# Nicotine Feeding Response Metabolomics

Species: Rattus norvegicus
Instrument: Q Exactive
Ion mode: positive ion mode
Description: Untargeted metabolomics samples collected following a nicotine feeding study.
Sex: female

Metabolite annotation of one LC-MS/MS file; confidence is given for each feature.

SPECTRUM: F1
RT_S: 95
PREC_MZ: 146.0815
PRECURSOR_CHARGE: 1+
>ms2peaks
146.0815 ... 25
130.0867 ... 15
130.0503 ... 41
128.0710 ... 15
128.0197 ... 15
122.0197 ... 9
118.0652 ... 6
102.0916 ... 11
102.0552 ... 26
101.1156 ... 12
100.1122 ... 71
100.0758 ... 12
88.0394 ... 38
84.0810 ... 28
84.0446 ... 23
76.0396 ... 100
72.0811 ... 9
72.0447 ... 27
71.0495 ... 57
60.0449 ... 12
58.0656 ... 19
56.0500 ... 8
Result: C6H12NO3+; most likely C6H11NO3 as [M+H]+. No structure assigned.

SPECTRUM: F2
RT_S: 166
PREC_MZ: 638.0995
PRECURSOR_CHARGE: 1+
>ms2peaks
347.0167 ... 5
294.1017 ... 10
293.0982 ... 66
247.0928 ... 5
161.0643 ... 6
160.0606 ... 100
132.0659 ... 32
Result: Unassigned.

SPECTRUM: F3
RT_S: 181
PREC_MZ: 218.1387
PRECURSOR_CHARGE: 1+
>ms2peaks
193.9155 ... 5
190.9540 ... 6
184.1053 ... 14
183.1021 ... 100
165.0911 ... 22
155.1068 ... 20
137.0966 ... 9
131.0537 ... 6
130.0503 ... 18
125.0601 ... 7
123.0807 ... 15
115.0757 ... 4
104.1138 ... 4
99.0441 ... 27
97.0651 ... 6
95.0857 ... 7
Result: C10H20NO4+; most likely C10H16O4 as [M+NH4]+. No structure assigned.
Structure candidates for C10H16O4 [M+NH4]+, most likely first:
- 0.44 6,9-dioxo-decanoic acid, CC(=O)CCC(=O)CCCCC(=O)O
- 0.56 none of these

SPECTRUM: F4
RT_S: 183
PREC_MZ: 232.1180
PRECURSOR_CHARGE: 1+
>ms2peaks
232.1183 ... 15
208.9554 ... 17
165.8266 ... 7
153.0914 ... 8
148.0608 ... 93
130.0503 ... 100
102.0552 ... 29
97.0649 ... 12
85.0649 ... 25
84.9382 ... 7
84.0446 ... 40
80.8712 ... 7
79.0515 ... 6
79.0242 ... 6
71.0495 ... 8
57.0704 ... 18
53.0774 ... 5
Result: Main product ions: 148.0608 C5H10NO4+, 130.0503 C5H8NO3+. C10H18NO5+; most likely C10H17NO5 as [M+H]+. No structure assigned. Likely class: Carboxylic acids and derivatives.
Structure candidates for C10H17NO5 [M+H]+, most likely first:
- 0.32 CC(C)CC(=O)NC(CCC(=O)O)C(=O)O
- 0.03 Glu-C5:0, CCCCC(=O)NC(CCC(=O)O)C(=O)O (in silico)
- 0.65 none of these

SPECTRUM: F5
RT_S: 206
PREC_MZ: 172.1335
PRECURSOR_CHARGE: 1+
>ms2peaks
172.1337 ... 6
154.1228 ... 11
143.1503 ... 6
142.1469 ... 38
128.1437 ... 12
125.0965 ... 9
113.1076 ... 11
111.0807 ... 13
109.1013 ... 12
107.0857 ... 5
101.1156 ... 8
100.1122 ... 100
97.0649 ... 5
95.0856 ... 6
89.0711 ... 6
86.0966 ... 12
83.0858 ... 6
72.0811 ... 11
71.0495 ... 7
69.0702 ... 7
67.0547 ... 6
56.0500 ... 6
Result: Ion formula C9H18NO2+; adduct and structure open.

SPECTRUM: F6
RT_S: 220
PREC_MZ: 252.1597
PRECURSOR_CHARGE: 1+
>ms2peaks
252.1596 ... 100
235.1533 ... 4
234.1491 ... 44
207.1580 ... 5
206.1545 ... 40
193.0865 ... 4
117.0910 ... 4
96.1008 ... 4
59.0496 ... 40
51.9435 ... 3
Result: C14H22NO3+; most likely C14H21NO3 as [M+H]+. No structure assigned.
Structure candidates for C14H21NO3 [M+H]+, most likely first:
- 0.10 CC(C)CC(NCCc1ccc(O)cc1)C(=O)O
- 0.06 8-(5-hydroxy-6-methyl-2-pyridinyl)octanoic acid, Cc1nc(CCCCCCCC(=O)O)ccc1O
- 0.05 2-[(2-hydroxy-2-phenylethyl)amino]-4-methylpentanoic acid, CC(C)CC(NCC(O)c1ccccc1)C(=O)O
- 0.79 none of these

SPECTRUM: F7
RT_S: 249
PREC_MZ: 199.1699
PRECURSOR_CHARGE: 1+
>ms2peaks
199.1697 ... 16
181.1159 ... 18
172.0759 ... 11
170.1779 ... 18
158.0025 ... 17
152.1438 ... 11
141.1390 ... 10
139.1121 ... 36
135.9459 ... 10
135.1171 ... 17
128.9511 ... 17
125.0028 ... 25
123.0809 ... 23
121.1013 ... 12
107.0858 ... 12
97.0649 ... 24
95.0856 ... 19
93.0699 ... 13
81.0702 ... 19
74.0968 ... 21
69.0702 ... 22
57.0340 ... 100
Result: Fragments: 139.1121 C9H15O+, 97.0649 C6H9O+, 95.0856 C7H11+, 81.0702 C6H9+, 69.0702 C5H9+, 57.0340 C3H5O+. C12H23O2+; most likely C12H22O2 as [M+H]+. No structure assigned.

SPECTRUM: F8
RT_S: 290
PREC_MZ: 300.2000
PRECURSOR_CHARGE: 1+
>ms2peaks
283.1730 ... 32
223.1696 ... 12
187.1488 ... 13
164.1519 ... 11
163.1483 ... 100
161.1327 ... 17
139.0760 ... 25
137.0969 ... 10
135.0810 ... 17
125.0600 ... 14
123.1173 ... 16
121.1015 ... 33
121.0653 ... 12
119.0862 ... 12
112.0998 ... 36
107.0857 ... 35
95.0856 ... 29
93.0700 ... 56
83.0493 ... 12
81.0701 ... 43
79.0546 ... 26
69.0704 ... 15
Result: Main product ions: 283.1730 C16H27O2S+, 163.1483 C12H19+, 121.1015 C9H13+, 107.0857 C8H11+, 93.0700 C7H9+, 81.0701 C6H9+. Ion formula C16H30NO2S+; adduct and structure open.

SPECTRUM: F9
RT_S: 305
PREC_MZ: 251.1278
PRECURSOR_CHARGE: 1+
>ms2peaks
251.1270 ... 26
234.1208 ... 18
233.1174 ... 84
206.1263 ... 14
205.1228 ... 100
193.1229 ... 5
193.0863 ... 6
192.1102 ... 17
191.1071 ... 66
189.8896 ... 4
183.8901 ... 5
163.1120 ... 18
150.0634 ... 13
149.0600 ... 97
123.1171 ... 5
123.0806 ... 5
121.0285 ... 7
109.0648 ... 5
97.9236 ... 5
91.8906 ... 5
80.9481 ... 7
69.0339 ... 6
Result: Assigned ions: 233.1174 C14H17O3+, 205.1228 C13H17O2+, 191.1071 C12H15O2+, 149.0600 C9H9O2+. C14H19O4+; most likely C14H18O4 as [M+H]+. No structure assigned.

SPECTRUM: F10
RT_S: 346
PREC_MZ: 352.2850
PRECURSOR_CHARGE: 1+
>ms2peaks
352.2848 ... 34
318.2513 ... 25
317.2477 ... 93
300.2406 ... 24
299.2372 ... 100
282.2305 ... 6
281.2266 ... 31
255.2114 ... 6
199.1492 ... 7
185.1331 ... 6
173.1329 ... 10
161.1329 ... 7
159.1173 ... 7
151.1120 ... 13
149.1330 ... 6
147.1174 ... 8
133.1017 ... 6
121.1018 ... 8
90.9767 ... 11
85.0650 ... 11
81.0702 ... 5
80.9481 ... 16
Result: Ion formula C21H38NO3+; adduct and structure open. Likely class: Steroids and steroid derivatives.

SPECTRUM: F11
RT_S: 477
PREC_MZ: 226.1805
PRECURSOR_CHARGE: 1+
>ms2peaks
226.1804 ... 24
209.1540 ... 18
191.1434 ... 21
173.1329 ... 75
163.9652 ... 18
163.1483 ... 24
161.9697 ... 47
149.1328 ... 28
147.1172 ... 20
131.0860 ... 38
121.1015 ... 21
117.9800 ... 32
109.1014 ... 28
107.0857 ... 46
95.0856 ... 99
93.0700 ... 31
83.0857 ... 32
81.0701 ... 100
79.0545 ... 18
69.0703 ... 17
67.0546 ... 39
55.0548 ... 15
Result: Peaks explained: 173.1329 C13H17+, 131.0860 C10H11+, 107.0857 C8H11+, 95.0856 C7H11+, 81.0701 C6H9+, 67.0546 C5H7+. Ion formula C13H24NO2+; adduct and structure open.

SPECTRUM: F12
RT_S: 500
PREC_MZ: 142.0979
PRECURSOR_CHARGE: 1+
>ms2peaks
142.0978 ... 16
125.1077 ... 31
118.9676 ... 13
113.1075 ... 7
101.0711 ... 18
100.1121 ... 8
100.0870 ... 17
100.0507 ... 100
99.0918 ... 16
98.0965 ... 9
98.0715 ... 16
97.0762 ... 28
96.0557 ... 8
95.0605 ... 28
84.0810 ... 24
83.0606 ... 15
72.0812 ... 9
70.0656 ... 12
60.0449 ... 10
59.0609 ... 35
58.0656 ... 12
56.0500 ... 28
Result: Fragment formulas: 100.0507 C3H6N3O+, 59.0609 C2H7N2+. Ion formula C6H12N3O+; adduct and structure open.

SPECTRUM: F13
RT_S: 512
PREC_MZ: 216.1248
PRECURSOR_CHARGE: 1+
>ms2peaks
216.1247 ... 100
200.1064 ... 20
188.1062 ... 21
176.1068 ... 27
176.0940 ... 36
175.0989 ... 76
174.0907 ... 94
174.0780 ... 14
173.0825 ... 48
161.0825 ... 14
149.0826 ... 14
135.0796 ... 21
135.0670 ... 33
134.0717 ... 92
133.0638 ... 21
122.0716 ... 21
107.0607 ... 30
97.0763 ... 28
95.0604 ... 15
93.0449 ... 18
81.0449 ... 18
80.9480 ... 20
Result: Ion formula probably C11H14N5+.

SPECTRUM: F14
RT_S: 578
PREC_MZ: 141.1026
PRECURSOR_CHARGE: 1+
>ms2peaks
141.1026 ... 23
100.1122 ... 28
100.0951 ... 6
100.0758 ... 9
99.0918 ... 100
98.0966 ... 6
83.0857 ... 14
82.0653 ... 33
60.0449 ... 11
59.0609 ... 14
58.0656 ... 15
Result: Fragments: 99.0918 C5H11N2+, 82.0653 C5H8N+. Ion formula C7H13N2O+; adduct and structure open.
